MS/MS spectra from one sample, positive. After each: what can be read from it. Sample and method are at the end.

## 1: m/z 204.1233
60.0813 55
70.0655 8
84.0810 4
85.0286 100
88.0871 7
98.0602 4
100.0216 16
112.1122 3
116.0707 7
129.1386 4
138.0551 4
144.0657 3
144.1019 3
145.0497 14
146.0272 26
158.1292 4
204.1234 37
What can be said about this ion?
Ion formula C9H18NO4+; adduct and structure open. Retention time: 18 s.
Ranked candidates for C9H18NO4 [M+H]+: Acetylcarnitine, CC(=O)OC(CC(=O)O)C[N+](C)(C)C 0.30; none of these 0.70
Peak formulas, by exact mass: 204.1234 precursor; 145.0497 C6H9O4+ loss of C3H9N; 138.0551 C7H8NO2+ loss of C2H10O2; 116.0707 C5H10NO2+ loss of C4H8O2; 98.0602 C5H8NO+; 85.0286 C4H5O2+; 70.0655 C4H8N+; 60.0813 C3H10N+

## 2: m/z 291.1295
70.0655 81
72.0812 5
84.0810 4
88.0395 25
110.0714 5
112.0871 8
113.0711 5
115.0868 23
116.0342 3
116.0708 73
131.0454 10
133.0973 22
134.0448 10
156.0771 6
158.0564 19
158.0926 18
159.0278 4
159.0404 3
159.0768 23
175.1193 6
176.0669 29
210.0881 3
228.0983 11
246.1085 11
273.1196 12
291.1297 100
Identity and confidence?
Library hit: Argininosuccinic acid; C10H18N4O6; [M+H]+; N=C(NCCCC(N)C(=O)O)NC(CC(=O)O)C(=O)O. Compound class: Carboxylic acids and derivatives. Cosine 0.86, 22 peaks. Retention time: 19 s.
Peak formulas, by exact mass: 291.1297 precursor; 273.1196 C10H17N4O5+ loss of H2O; 246.1085 C9H16N3O5+ loss of CH3NO; 228.0983 C9H14N3O4+ loss of CH5NO2; 210.0881 C9H12N3O3+ loss of CH7NO3; 176.0669 C5H10N3O4+ (piece *NC(=N)NC(CC(=O)O)C(=O)O); 159.0768 C6H11N2O3+; 158.0564 C5H8N3O3+; 134.0448 C4H8NO4+ (piece *NC(CC(=O)O)C(=O)O); 133.0973 C5H13N2O2+ (piece *NCCCC(N)C(=O)O); 131.0454 C4H7N2O3+; 116.0708 C5H10NO2+ (piece *CCCC(N)C(=O)O); 115.0868 C5H11N2O+; 113.0711 C5H9N2O+; 112.0871 C5H10N3+; 88.0395 C3H6NO2+; 72.0812 C4H10N+; 70.0655 C4H8N+

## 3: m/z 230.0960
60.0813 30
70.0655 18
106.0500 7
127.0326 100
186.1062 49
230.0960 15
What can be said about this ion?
Neutral formula C9H15N3O2S ([M+H]+); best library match Ergothioneine, SMILES C[N+](C)(C)C(Cc1c[nH]c(=S)[nH]1)C(=O)[O-]. Belongs to Organic acids and derivatives > Carboxylic acids and derivatives. Retention time: 19 s.
Peak formulas, by exact mass: 230.0960 precursor; 186.1062 C8H16N3S+ loss of CO2; 127.0326 C5H7N2S+; 60.0813 C3H10N+ protonated trimethylamine

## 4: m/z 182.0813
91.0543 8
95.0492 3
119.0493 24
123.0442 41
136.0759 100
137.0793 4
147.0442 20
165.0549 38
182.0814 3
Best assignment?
Level 2: Tyrosine | C9H11NO3 | [M+H]+ | NC(Cc1ccc(O)cc1)C(=O)O. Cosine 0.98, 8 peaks. Retention time: 19 s.
Peak formulas, by exact mass: 182.0814 precursor; 165.0549 C9H9O3+ loss of NH3; 147.0442 C9H7O2+ loss of H2O + NH3; 136.0759 C8H10NO+ loss of CH2O2; 123.0442 C7H7O2+ loss of C2H5NO; 119.0493 C8H7O+ loss of CH5NO2; 95.0492 C6H7O+ loss of C3H5NO2; 91.0543 C7H7+ loss of C2H5NO3

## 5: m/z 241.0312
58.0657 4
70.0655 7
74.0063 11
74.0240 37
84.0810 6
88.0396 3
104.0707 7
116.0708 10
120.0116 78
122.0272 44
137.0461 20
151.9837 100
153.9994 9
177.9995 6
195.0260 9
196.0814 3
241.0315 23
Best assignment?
Neutral formula C6H12N2O4S2 ([M+H]+); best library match Cystine, SMILES NC(CSSCC(N)C(=O)O)C(=O)O. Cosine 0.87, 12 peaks. Retention time: 20 s.
Peak formulas, by exact mass: 241.0315 precursor; 195.0260 C5H11N2O2S2+ loss of CH2O2; 177.9995 C5H8NO2S2+ loss of CH5NO2; 153.9994 C3H8NO2S2+ loss of C3H5NO2; 151.9837 C3H6NO2S2+ loss of C3H7NO2; 122.0272 C3H8NO2S+; 120.0116 C3H6NO2S+; 88.0396 C3H6NO2+; 74.0240 C2H4NO2+; 74.0063 C2H4NS+

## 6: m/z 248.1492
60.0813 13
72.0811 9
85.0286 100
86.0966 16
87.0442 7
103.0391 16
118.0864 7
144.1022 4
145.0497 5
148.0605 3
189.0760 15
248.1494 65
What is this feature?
Level 3: CAR 4:0;O | C11H21NO5 | [M+H]+. Retention time: 21 s.
Peak formulas, by exact mass: 248.1494 precursor; 189.0760 C8H13O5+ loss of C3H9N; 145.0497 C6H9O4+; 118.0864 C5H12NO2+; 103.0391 C4H7O3+; 87.0442 C4H7O2+; 86.0966 C5H12N+; 85.0286 C4H5O2+; 72.0811 C4H10N+; 60.0813 C3H10N+

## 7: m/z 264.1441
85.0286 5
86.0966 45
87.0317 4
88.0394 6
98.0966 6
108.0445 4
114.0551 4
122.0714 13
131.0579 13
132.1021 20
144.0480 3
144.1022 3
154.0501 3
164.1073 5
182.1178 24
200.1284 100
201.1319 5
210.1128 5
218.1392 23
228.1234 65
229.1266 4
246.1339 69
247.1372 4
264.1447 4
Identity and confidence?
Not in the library, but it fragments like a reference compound (CC(C)CC(NC(C=O)C(O)C(O)C(O)CO)C(=O)O) offset by -30.0106 = -CH2O. Likely C11H21NO6, observed as [M+H]+. The formula is firmer than the structure. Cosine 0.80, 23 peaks. Retention time: 22 s.
Peak formulas, by exact mass: 264.1447 precursor; 246.1339 C11H20NO5+ loss of H2O; 228.1234 C11H18NO4+ loss of 2 H2O; 218.1392 C10H20NO4+ loss of CH2O2; 210.1128 C11H16NO3+ loss of 3 H2O; 200.1284 C10H18NO3+ loss of CH2O2 + H2O; 182.1178 C10H16NO2+ loss of CH6O4; 164.1073 C10H14NO+; 144.1022 C7H14NO2+; 132.1021 C6H14NO2+; 114.0551 C5H8NO2+; 98.0966 C6H12N+; 88.0394 C3H6NO2+; 86.0966 C5H12N+; 85.0286 C4H5O2+

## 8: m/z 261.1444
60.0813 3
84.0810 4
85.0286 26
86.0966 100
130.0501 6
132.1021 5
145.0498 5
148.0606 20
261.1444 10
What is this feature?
Level 2: Leu-Glu | C11H20N2O5 | [M+H]+ | CC(C)CC(N)C(=O)NC(CCC(=O)O)C(=O)O Isomers are not excluded. Retention time: 23 s.
Peak formulas, by exact mass: 261.1444 precursor; 148.0606 C5H10NO4+; 130.0501 C5H8NO3+; 86.0966 C5H12N+; 85.0286 C4H5O2+; 84.0810 C5H10N+

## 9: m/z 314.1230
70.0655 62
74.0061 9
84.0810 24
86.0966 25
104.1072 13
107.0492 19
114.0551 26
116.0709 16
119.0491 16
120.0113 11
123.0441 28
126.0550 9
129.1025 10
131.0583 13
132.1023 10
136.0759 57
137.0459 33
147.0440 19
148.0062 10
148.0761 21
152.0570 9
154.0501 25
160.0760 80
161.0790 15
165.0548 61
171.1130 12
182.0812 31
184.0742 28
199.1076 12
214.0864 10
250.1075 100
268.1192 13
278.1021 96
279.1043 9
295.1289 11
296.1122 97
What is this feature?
Likely formula C14H19NO7 ([M+H]+, ion C14H20NO7+). Class: Carboxylic acids and derivatives. Retention time: 23 s.
Ranked candidates for C14H19NO7 [M+H]+: O=C(O)C(Cc1ccc(O)cc1)NCC1(O)OCC(O)C1O (in silico) 0.13; O=C(O)C(Cc1ccc(O)cc1)NCC(=O)C(O)C(O)CO (in silico) 0.06; none of these 0.81
Peak formulas, by exact mass: 296.1122 C14H18NO6+ loss of H2O; 278.1021 C14H16NO5+ loss of 2 H2O; 268.1192 C13H18NO5+ loss of CH2O2; 250.1075 C13H16NO4+ loss of CH2O2 + H2O; 214.0864 C13H12NO2+; 184.0742 C9H12O4+•; 182.0812 C9H12NO3+; 165.0548 C9H9O3+; 160.0760 C10H10NO+; 154.0501 C7H8NO3+; 148.0761 C9H10NO+; 147.0440 C9H7O2+; 136.0759 C8H10NO+; 132.1023 C6H14NO2+; 126.0550 C6H8NO2+; 123.0441 C7H7O2+; 119.0491 C8H7O+; 116.0709 C5H10NO2+; 114.0551 C5H8NO2+; 107.0492 C7H7O+; 104.1072 C5H14NO+; 86.0966 C5H12N+; 84.0810 C5H10N+; 70.0655 C4H8N+

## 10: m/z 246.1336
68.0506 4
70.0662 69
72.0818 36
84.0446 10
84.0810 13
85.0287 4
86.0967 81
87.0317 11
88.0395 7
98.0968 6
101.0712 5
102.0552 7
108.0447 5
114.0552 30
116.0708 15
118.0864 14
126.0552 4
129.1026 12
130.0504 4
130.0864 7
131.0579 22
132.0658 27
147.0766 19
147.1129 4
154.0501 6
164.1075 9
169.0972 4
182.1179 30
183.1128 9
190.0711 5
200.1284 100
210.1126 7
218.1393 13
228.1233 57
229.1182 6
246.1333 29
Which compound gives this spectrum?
Ion formula C11H20NO5+; adduct and structure open. Class: Carboxylic acids and derivatives. Retention time: 24 s.
Peak formulas, by exact mass: 246.1333 precursor; 228.1233 C11H18NO4+ loss of H2O; 218.1393 C10H20NO4+ loss of CO; 210.1126 C11H16NO3+ loss of 2 H2O; 200.1284 C10H18NO3+ loss of CH2O2; 190.0711 C7H12NO5+ loss of C4H8; 182.1179 C10H16NO2+ loss of CH2O2 + H2O; 164.1075 C10H14NO+ loss of CH6O4; 132.0658 C5H10NO3+; 130.0864 C6H12NO2+; 130.0504 C5H8NO3+; 126.0552 C6H8NO2+; 118.0864 C5H12NO2+; 116.0708 C5H10NO2+; 114.0552 C5H8NO2+; 108.0447 C6H6NO+; 102.0552 C4H8NO2+; 98.0968 C6H12N+; 88.0395 C3H6NO2+; 86.0967 C5H12N+; 85.0287 C4H5O2+; 84.0810 C5H10N+; 84.0446 C4H6NO+; 72.0818 C4H10N+

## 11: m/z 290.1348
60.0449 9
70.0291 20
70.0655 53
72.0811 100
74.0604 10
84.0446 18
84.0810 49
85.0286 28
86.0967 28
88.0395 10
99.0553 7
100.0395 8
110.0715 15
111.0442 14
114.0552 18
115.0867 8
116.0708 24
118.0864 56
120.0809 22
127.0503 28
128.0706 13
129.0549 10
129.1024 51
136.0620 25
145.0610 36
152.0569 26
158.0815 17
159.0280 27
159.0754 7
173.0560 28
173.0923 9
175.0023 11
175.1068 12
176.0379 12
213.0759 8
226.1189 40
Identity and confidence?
Likely formula C11H19N3O6 ([M+H]+, ion C11H20N3O6+). Retention time: 26 s.
Ranked candidates for C11H19N3O6 [M+H]+: Asp-Gly-Val, CC(C)C(NC(=O)CNC(=O)C(N)CC(=O)O)C(=O)O 0.40; Gly-Asp-Val, CC(C)C(NC(=O)C(CC(=O)O)NC(=O)CN)C(=O)O 0.10; Gly-Val-Asp, CC(C)C(NC(=O)CN)C(=O)NC(CC(=O)O)C(=O)O 0.04; none of these 0.46
Peak formulas, by exact mass: 226.1189 C10H16N3O3+ loss of CH2O2 + H2O; 213.0759 C10H13O5+ loss of CH7N3O; 173.0923 C7H13N2O3+; 173.0560 C6H9N2O4+; 159.0280 C4H5N3O4+•; 158.0815 C7H12NO3+; 145.0610 C5H9N2O3+; 129.1024 C6H13N2O+; 129.0549 C6H9O3+; 128.0706 C6H10NO2+; 127.0503 C5H7N2O2+; 120.0809 C8H10N+; 118.0864 C5H12NO2+; 116.0708 C5H10NO2+; 115.0867 C5H11N2O+; 114.0552 C5H8NO2+; 111.0442 C6H7O2+; 110.0715 C5H8N3+; 100.0395 C4H6NO2+; 99.0553 C4H7N2O+; 88.0395 C3H6NO2+; 86.0967 C5H12N+; 85.0286 C4H5O2+; 84.0810 C5H10N+; 84.0446 C4H6NO+; 74.0604 C3H8NO+; 72.0811 C4H10N+; 70.0655 C4H8N+; 70.0291 C3H4NO+; 60.0449 C2H6NO+

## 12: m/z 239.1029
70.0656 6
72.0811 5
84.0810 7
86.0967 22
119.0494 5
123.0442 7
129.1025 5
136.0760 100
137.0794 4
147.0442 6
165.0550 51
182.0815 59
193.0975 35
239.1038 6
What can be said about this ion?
Level 2: Gly-Tyr | C11H14N2O4 | [M+H]+ | OC(=O)C(Cc1ccc(O)cc1)NC(=O)CN Isomers are not excluded. Retention time: 26 s.
Peak formulas, by exact mass: 239.1038 precursor; 193.0975 C10H13N2O2+ loss of CH2O2; 182.0815 C9H12NO3+ (piece *NC(Cc1ccc(O)cc1)C(=O)O); 165.0550 C9H9O3+ (piece *C(Cc1ccc(O)cc1)C(=O)O); 147.0442 C9H7O2+ loss of C2H8N2O2; 136.0760 C8H10NO+ tyrosine immonium; 123.0442 C7H7O2+; 119.0494 C8H7O+; 86.0967 C5H12N+; 84.0810 C5H10N+; 72.0811 C4H10N+; 70.0656 C4H8N+
